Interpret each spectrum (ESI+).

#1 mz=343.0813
343.081 / 100 [precursor], 310.047 / 24 [C17H10O6+•], 180.005 / 21, 198.016 / 14 [C8H6O6+•], 148.052 / 8 [C9H8O2+•], 328.058 / 8 [C17H12O7+•],
281.044 / 8 [C16H9O5+], 282.052 / 5 [C16H10O5+•], 327.050 / 4 [C17H11O7+], 181.013 / 4 [C8H5O5+], 309.039 / 3 [C17H9O6+], 311.054 / 2,
299.055 / 2 [C16H11O6+], 254.058 / 2
Call: C18H15O7+; most likely C18H14O7 as [M+H]+. No structure assigned. Class: Isoflavonoids. Energy setting: 27.5.
Possible structures for C18H14O7 [M+H]+ (probability): 0.09 COc1cccc(-c2coc3cc4c(c(O)c3c2=O)OCO4)c1OC (in silico) | 0.04 COc1c(O)cccc1-c1coc2cc3c(c(OC)c2c1=O)OCO3 (in silico) | 0.87 other

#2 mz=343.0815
325.071 / 100 [C18H13O6+], 295.060 / 29 [C17H11O5+], 310.047 / 9, 239.070 / 9 [C15H11O3+], 267.065 / 6 [C16H11O4+], 183.081 / 6 [C13H11O+],
211.076 / 4 [C14H11O2+], 280.037 / 4, 282.052 / 3, 224.046 / 2, 252.042 / 2
Call: C18H15O7+; most likely C18H14O7 as [M+H]+. No structure assigned. Energy setting: 27.5.
Possible structures for C18H14O7 [M+H]+ (probability): 0.26 COc1ccc(-c2oc3cc4c(cc3c2C(=O)O)OCO4)c(OC)c1 | 0.74 other

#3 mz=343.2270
343.227 / 100 [precursor], 145.101 / 74 [C11H13+], 95.086 / 72 [C7H11+], 105.070 / 71 [C8H9+], 93.070 / 59 [C7H9+], 163.112 / 53 [C11H15O+],
107.086 / 48 [C8H11+], 95.050 / 45 [C6H7O+], 151.076 / 34 [C9H11O2+], 81.071 / 32 [C6H9+], 91.055 / 28 [C7H7+], 221.154 / 27 [C14H21O2+],
117.070 / 25 [C9H9+], 67.055 / 24 [C5H7+]
Call: The ion is C22H31O3+. Energy setting: 27.5.

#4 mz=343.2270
343.227 / 100 [precursor], 95.086 / 78 [C7H11+], 93.070 / 73 [C7H9+], 105.070 / 72 [C8H9+], 145.101 / 64 [C11H13+], 81.071 / 53 [C6H9+],
107.086 / 51 [C8H11+], 163.113 / 45 [C11H15O+], 95.050 / 44 [C6H7O+], 310.047 / 43, 67.055 / 40 [C5H7+], 91.055 / 40 [C7H7+],
119.086 / 37 [C9H11+], 121.102 / 36 [C9H13+]
Call: The ion is C22H31O3+. Energy setting: 27.5.

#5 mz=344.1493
177.055 / 100 [C10H9O3+], 145.028 / 52 [C9H5O2+], 117.034 / 20 [C8H5O+], 151.075 / 7 [C9H11O2+], 91.055 / 7, 149.060 / 6 [C9H9O2+],
89.039 / 5, 119.049 / 5 [C8H7O+], 344.149 / 3 [precursor]
Call: n-feruloyl-3-methoxytyramine, C19H21NO5, [M+H]+, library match (level 2). SMILES COc1cc(C=CC(O)=NCCc2ccc(O)c(OC)c2)ccc1O. (Phenylpropanoids and polyketides > Cinnamic acids and derivatives). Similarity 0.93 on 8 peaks. Energy setting: 27.5.

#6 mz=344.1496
177.055 / 100 [C10H9O3+], 145.029 / 52 [C9H5O2+], 117.034 / 21 [C8H5O+], 151.076 / 7 [C9H11O2+], 149.060 / 7 [C9H9O2+], 91.055 / 6,
89.039 / 5, 119.050 / 4 [C8H7O+], 344.149 / 3 [precursor]
Call: n-feruloyl-3-methoxytyramine, C19H21NO5, [M+H]+, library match (level 2). SMILES COc1cc(C=CC(O)=NCCc2ccc(O)c(OC)c2)ccc1O. (Phenylpropanoids and polyketides > Cinnamic acids and derivatives). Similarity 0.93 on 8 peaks. Energy setting: 27.5.

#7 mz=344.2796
67.055 / 100 [C5H7+], 81.071 / 86 [C6H9+], 277.216 / 67 [C18H29O2+], 109.102 / 64 [C8H13+], 173.118 / 60 [C9H17O3+], 95.086 / 53 [C7H11+],
93.070 / 50 [C7H9+], 121.101 / 41 [C9H13+], 79.055 / 37 [C6H7+], 69.071 / 32 [C5H9+], 135.117 / 32 [C10H15+], 55.055 / 29 [C4H7+],
107.086 / 28 [C8H11+], 119.086 / 26 [C9H11+]
Call: C19H38NO4+; most likely C19H34O4 as [M+NH4]+. No structure assigned. Class: Fatty Acyls. Energy setting: 27.5.

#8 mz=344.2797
81.071 / 100 [C6H9+], 67.055 / 96 [C5H7+], 93.070 / 85 [C7H9+], 277.216 / 77 [C18H29O2+], 95.086 / 76 [C7H11+], 79.055 / 59 [C6H7+],
55.055 / 54 [C4H7+], 139.112 / 48 [C9H15O+], 88.076 / 44, 109.101 / 43 [C8H13+], 105.070 / 42 [C8H9+], 91.055 / 41 [C7H7+],
69.071 / 40 [C5H9+], 107.086 / 38 [C8H11+]
Call: The ion is C19H38NO4+. Class: Fatty Acyls. Energy setting: 27.5.

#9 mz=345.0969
345.097 / 100 [precursor], 330.073 / 11 [C17H14O7+•], 299.055 / 10 [C16H11O6+], 312.063 / 10 [C17H12O6+•], 315.050 / 9 [C16H11O7+], 169.013 / 6 [C7H5O5+],
297.040 / 5 [C16H9O6+], 185.008 / 5 [C7H5O6+], 269.044 / 5 [C15H9O5+], 148.052 / 4 [C9H8O2+•], 283.060 / 4 [C16H11O5+], 287.054 / 4,
68.998 / 3 [C3HO2+], 168.005 / 3 [C7H4O5+•]
Call: C18H17O7+; most likely C18H16O7 as [M+H]+. No structure assigned. Energy setting: 27.5.
Possible structures for C18H16O7 [M+H]+ (probability): 0.13 COc1cccc(-c2coc3cc(O)c(OC)c(O)c3c2=O)c1OC (in silico) | 0.87 other

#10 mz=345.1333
137.060 / 100 [C8H9O2+], 122.036 / 7, 191.070 / 5 [C11H11O3+], 309.112 / 4, 285.112 / 4, 267.102 / 3,
161.060 / 3, 175.075 / 3, 253.086 / 3, 94.042 / 3, 265.086 / 3, 277.086 / 3,
149.060 / 2, 297.112 / 2
Call: C19H21O6+; most likely C19H20O6 as [M+H]+. No structure assigned. Energy setting: 27.5.

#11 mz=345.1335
137.060 / 100 [C8H9O2+], 86.097 / 18, 72.082 / 11, 70.066 / 10, 122.037 / 7, 309.113 / 7 [C19H17O4+],
129.102 / 7, 175.076 / 5 [C11H11O2+], 163.039 / 5 [C9H7O3+], 84.081 / 5, 267.101 / 5 [C17H15O3+], 161.060 / 5 [C10H9O2+],
191.070 / 4, 285.113 / 4
Call: C19H21O6+ fits the precursor and fragments; [M+H]+ of C19H20O6. Structure not assigned. Energy setting: 27.5.

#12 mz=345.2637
277.216 / 100 [C18H29O2+], 295.227 / 92 [C18H31O3+], 81.071 / 71 [C6H9+], 93.070 / 65 [C7H9+], 67.055 / 64 [C5H7+], 69.071 / 61 [C5H9+],
95.086 / 57 [C7H11+], 107.086 / 54 [C8H11+], 79.055 / 54 [C6H7+], 121.101 / 47 [C9H13+], 135.117 / 42 [C10H15+], 97.102 / 41 [C7H13+],
55.055 / 41 [C4H7+], 123.081 / 37 [C8H11O+]
Call: C19H37O5+; most likely C19H36O5 as [M+H]+. No structure assigned. Class: Fatty Acyls. Energy setting: 27.5.

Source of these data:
Species named by the depositors: Bassia scoparia
Mass spectrometer: Q Exactive
Dataset: Reference metabolome of Bassia scoparia, several tissues, redundant spectra removed
